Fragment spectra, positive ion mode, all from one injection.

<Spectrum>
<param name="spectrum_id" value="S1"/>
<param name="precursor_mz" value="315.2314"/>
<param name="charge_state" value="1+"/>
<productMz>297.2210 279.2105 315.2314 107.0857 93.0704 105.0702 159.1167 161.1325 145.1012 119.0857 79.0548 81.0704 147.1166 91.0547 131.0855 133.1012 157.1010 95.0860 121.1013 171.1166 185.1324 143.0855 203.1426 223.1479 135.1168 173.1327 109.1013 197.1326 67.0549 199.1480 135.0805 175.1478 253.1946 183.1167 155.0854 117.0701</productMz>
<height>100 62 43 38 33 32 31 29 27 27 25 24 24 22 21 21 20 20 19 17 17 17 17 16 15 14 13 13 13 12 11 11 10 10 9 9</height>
<ann>"C21H29O+ (H2O lost)" "C21H27+ (2 H2O lost)" "precursor" "C8H11+" "C7H9+" "C8H9+" "C12H15+" "C12H17+" "C11H13+" "C9H11+" "C6H7+" "C6H9+" "C11H15+" "C7H7+" "C10H11+" "C10H13+" "C12H13+" "C7H11+" "C9H13+" "C13H15+" "C14H17+" "C11H11+" "" "" "C10H15+" "C13H17+" "C8H13+" "C15H17+" "C5H7+" "C15H19+" "" "" "" "C14H15+" "C12H11+" "C9H9+"</ann>
</Spectrum>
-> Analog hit: Gitoxigenin | CC12CCC(O)CC1CCC1C2CCC2(C)C(C3=CC(=O)OC3)C(O)CC12O | [M+H-H2O]+ | delta -58.0055 | -C2H2O2. (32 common, 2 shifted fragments) Ion formula C21H31O2+. The scaffold is a hypothesis. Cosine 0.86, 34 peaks. Energy setting: 27.5.

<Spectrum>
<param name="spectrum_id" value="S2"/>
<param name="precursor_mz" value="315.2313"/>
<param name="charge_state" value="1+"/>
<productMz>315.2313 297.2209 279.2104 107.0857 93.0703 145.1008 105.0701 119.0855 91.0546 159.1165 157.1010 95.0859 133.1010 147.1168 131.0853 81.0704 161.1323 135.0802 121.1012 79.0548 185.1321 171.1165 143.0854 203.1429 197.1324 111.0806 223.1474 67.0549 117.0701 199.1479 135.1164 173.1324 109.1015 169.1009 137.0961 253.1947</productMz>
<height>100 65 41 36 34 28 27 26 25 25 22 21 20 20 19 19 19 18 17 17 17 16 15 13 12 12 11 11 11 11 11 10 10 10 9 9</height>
<ann>"precursor" "C21H29O+ (H2O lost)" "C21H27+ (2 H2O lost)" "C8H11+" "C7H9+" "C11H13+" "C8H9+" "C9H11+" "C7H7+" "C12H15+" "C12H13+" "C7H11+" "C10H13+" "C11H15+" "C10H11+" "C6H9+" "C12H17+" "" "C9H13+" "C6H7+" "C14H17+" "C13H15+" "C11H11+" "" "C15H17+" "" "" "C5H7+" "C9H9+" "C15H19+" "C10H15+" "C13H17+" "C8H13+" "C13H13+" "" "C19H25+ (C2H6O2 lost)"</ann>
</Spectrum>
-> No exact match. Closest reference: pregnenolone, CC(=O)C1CCC2C3CC=C4CC(O)CCC4(C)C3CCC12C ([M+H]+ 317.2475), shifted by -2.0157 (-H2). 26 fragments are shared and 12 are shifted. Ion C21H31O2+, neutral C21H30O2. Suggests two fewer hydrogens (one more ring or double bond). The scaffold is a hypothesis. Energy setting: 27.5.

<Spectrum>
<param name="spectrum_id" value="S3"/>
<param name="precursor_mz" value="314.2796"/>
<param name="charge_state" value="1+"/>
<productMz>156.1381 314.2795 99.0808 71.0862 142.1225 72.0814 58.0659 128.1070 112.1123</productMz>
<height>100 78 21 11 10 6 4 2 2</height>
<ann>"C9H18NO+" "precursor" "C6H11O+" "C5H11+" "C8H16NO+" "C4H10N+" "" "" ""</ann>
</Spectrum>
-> C17H36N3O2+; most likely C17H35N3O2 as [M+H]+. No structure assigned. Energy setting: 27.5.

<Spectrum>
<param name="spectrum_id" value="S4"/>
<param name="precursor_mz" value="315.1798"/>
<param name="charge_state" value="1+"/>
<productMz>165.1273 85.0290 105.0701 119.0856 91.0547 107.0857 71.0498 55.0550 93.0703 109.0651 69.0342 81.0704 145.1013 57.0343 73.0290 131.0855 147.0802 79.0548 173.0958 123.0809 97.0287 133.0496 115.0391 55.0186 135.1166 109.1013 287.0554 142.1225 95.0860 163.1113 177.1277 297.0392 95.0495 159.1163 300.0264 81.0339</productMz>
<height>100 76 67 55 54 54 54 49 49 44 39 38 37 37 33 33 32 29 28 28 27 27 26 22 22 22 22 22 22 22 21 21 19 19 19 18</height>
<ann>"C11H17O+" "C4H5O2+" "C8H9+" "C9H11+" "C7H7+" "C8H11+" "C4H7O+" "C4H7+" "C7H9+" "C7H9O+" "C4H5O+" "C6H9+" "C11H13+" "C3H5O+" "C3H5O2+" "C10H11+" "C10H11O+" "C6H7+" "C12H13O+" "C8H11O+" "C5H5O2+" "C5H9O4+" "C5H7O3+" "C3H3O+" "C10H15+" "C8H13+" "" "" "C7H11+" "C11H15O+" "C12H17O+" "" "C6H7O+" "C12H15+" "" "C5H5O+"</ann>
</Spectrum>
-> The ion is C16H27O6+. Energy setting: 27.5.

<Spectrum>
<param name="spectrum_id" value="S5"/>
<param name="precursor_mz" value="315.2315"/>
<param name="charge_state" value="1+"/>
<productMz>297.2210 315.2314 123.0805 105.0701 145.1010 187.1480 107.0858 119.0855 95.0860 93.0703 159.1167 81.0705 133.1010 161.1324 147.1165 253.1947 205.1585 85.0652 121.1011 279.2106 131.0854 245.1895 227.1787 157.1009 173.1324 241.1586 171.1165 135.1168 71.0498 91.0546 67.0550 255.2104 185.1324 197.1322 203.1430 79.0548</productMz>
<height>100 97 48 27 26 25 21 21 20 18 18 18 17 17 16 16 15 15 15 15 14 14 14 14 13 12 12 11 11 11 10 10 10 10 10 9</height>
<ann>"C21H29O+ (H2O lost)" "precursor" "C8H11O+" "C8H9+" "C11H13+" "C14H19+" "C8H11+" "C9H11+" "C7H11+" "C7H9+" "C12H15+" "C6H9+" "C10H13+" "C12H17+" "C11H15+" "C19H25+ (C2H6O2 lost)" "C14H21O+" "C5H9O+" "C9H13+" "C21H27+ (2 H2O lost)" "C10H11+" "C17H25O+ (C4H6O lost)" "" "C12H13+" "C13H17+" "C17H21O+ (C4H10O lost)" "C13H15+" "C10H15+" "C4H7O+" "C7H7+" "C5H7+" "C19H27+ (C2H4O2 lost)" "C14H17+" "C15H17+" "C14H19O+" "C6H7+"</ann>
</Spectrum>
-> The ion is C21H31O2+. Likely class: Steroids and steroid derivatives. Energy setting: 27.5.
Ranked candidates for C21H30O2 [M+H]+: 0.23 CC(=O)C1CCC2C3CCC4CC(=O)CCC4(C)C3=CCC12C | 0.77 something else

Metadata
Species named by the depositors: Bombax ceiba
Instrument: Q Exactive
Project: Reference metabolome of Bombax ceiba, several tissues, redundant spectra removed
